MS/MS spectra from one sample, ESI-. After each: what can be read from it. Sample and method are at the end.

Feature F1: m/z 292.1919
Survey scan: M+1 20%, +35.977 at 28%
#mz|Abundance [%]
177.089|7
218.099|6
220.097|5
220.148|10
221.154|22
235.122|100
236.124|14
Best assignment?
C17H26NO3-; most likely C17H27NO3 as [M-H]-. No structure assigned. Confidence 0.98. RT 375 s.
Peak assignments: 235.122 C13H17NO3-• | 221.154 C14H21O2- (loss of C3H5NO) | 220.148 C14H20O2-•

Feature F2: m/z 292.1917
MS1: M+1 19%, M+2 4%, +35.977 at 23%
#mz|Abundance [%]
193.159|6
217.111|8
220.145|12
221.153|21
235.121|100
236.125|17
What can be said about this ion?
C17H26NO3-; most likely C17H27NO3 as [M-H]-. No structure assigned. Confidence 0.97. RT 377 s.
Peak assignments: 235.121 C13H17NO3-• | 193.159 C13H21O- (loss of C4H5NO2)

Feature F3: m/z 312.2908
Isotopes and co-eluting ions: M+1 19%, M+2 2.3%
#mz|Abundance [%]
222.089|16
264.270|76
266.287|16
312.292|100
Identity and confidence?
Ion formula C19H38NO2-; adduct and structure open. Confidence 0.97. RT 622 s.
Peak assignments: 312.292 precursor | 264.270 C18H34N- (loss of CH4O2)

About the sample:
Mass spectrometer: Bruker timsTOF
Sample: run type: blank
Dataset: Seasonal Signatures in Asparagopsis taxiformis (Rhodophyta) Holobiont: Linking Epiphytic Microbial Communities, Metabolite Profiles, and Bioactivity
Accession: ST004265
